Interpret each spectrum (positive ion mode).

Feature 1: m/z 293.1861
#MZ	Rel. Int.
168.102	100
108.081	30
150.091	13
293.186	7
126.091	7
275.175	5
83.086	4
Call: Main product ions: 168.102 C9H14NO2+, 150.091 C9H12NO+, 126.091 C7H12NO+, 108.081 C7H10N+. Ion formula C16H25N2O3+; adduct and structure open. (p = 0.98). Retention 266 s.

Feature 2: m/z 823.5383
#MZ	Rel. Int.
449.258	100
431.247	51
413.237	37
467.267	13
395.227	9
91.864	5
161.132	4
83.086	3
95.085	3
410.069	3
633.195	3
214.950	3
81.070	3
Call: Unassigned. Retention 294 s.

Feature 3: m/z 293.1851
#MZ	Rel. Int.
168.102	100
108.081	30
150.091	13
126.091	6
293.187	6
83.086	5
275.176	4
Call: Assigned ions: 168.102 C9H14NO2+, 150.091 C9H12NO+, 108.081 C7H10N+. Ion formula C16H25N2O3+; adduct and structure open. (p = 0.98). Retention 204 s.

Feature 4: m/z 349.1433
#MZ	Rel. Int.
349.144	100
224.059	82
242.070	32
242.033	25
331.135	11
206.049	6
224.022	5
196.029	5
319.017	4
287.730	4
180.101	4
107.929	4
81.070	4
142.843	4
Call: Unknown. Retention 268 s.

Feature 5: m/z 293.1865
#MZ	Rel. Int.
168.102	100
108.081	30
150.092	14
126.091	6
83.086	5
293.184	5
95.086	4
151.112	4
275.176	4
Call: Assigned ions: 168.102 C9H14NO2+, 150.092 C9H12NO+, 126.091 C7H12NO+, 108.081 C7H10N+, 83.086 C6H11+. Ion formula C16H25N2O3+; adduct and structure open. (p = 0.98). Retention 282 s.

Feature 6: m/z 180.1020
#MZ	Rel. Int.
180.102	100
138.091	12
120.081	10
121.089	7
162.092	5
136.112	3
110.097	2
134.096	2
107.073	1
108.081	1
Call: Peaks explained: 138.091 C8H12NO+, 120.081 C8H10N+. Ion formula C10H14NO2+; adduct and structure open. (p = 0.99). Retention 184 s.

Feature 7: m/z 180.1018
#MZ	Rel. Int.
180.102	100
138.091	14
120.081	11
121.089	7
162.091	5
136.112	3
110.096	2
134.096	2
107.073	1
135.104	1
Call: Fragment formulas: 138.091 C8H12NO+, 120.081 C8H10N+. Ion formula C10H14NO2+; adduct and structure open. (p = 0.99). Retention 199 s.

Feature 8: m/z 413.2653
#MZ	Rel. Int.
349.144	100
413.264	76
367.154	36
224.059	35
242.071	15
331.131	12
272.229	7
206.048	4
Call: Unassigned. Retention 266 s.

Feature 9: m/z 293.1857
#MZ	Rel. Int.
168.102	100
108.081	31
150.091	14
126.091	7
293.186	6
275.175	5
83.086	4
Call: Fragments: 275.175 C16H23N2O2+, 168.102 C9H14NO2+, 150.091 C9H12NO+, 126.091 C7H12NO+, 108.081 C7H10N+. Ion formula C16H25N2O3+; adduct and structure open. (p = 0.98). Retention 235 s.

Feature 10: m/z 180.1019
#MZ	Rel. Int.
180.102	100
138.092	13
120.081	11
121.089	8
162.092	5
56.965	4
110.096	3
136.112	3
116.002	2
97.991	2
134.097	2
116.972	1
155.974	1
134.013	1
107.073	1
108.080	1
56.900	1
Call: Fragment formulas: 162.092 C10H12NO+, 138.092 C8H12NO+, 120.081 C8H10N+, 110.096 C7H12N+. Ion formula C10H14NO2+; adduct and structure open. (p = 0.99). Retention 281 s.

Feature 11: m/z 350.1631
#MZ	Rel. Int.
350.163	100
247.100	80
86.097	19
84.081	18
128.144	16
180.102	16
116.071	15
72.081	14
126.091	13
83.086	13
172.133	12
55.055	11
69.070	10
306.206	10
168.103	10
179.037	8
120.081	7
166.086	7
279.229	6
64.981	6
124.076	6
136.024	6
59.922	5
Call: Ion C18H25ClN3O2+, likely [M+H]+ of C18H24ClN3O2; structure open. Class: Quinolines and derivatives. (p = 0.98). Retention 180 s.
Chance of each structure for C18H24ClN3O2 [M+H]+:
- 0.17 CCN(CCCC(C)Nc1ccnc2cc(Cl)ccc12)CC(=O)O (in silico)
- 0.03 CC(=O)OCCNCCCC(C)Nc1ccnc2cc(Cl)ccc12 (in silico)
- 0.03 CCN(CCCC(C)Nc1ccnc2cccc(Cl)c12)CC(=O)O (in silico)
- 0.77 none of these

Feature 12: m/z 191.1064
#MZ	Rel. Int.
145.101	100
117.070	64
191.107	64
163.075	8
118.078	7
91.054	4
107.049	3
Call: Assigned ions: 163.075 C10H11O2+, 145.101 C11H13+, 117.070 C9H9+. Ion formula C12H15O2+; adduct and structure open. Possibly formed in the source. (p = 1.00). Retention 206 s.

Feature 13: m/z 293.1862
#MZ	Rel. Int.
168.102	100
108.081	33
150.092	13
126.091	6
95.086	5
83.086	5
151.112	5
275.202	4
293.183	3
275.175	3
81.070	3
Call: Fragments: 168.102 C9H14NO2+, 108.081 C7H10N+. Ion formula C16H25N2O3+; adduct and structure open. (p = 0.98). Retention 303 s.

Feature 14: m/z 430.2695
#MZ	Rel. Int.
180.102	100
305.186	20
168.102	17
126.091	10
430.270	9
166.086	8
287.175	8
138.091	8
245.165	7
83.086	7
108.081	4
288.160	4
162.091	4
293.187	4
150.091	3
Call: Peaks explained: 305.186 C17H25N2O3+, 180.102 C10H14NO2+. Ion formula C24H36N3O4+; adduct and structure open. (p = 0.96). Retention 221 s.

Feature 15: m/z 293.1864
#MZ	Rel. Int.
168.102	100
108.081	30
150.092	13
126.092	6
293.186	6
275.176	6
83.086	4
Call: Fragments: 275.176 C16H23N2O2+, 168.102 C9H14NO2+, 150.092 C9H12NO+, 126.092 C7H12NO+, 108.081 C7H10N+, 83.086 C6H11+. Ion formula C16H25N2O3+; adduct and structure open. (p = 0.98). Retention 188 s.

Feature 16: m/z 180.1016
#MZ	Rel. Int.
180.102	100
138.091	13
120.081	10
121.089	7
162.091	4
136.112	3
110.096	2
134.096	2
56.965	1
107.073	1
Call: Fragments: 162.091 C10H12NO+, 138.091 C8H12NO+, 136.112 C9H14N+, 134.096 C9H12N+, 120.081 C8H10N+, 110.096 C7H12N+. Ion formula C10H14NO2+; adduct and structure open. (p = 0.99). Retention 247 s.

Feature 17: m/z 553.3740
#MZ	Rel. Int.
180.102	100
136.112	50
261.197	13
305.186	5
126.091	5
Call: Unassigned. Retention 296 s.

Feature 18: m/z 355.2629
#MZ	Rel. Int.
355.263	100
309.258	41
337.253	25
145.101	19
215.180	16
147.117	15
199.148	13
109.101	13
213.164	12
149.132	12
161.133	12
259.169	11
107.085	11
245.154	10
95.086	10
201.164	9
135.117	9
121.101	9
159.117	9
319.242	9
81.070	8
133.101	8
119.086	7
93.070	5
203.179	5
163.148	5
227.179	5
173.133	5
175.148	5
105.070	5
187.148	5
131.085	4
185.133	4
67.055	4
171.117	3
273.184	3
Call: Assigned ions: 337.253 C24H33O+, 309.258 C23H33+, 215.180 C16H23+, 199.148 C15H19+, 147.117 C11H15+, 145.101 C11H13+. Ion formula C24H35O2+; adduct and structure open. Class: Steroids and steroid derivatives. Possibly formed in the source. (p = 1.00). Retention 270 s.

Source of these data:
Organism or sample type: Homo sapiens
MS platform: Q Exactive
Treatment: Rox diet
Clinical group: rheumatoid arthritis
Time: 14 days before diet
Material: feces
Dataset: Pilot Data - Human Rheumatoid arthritis
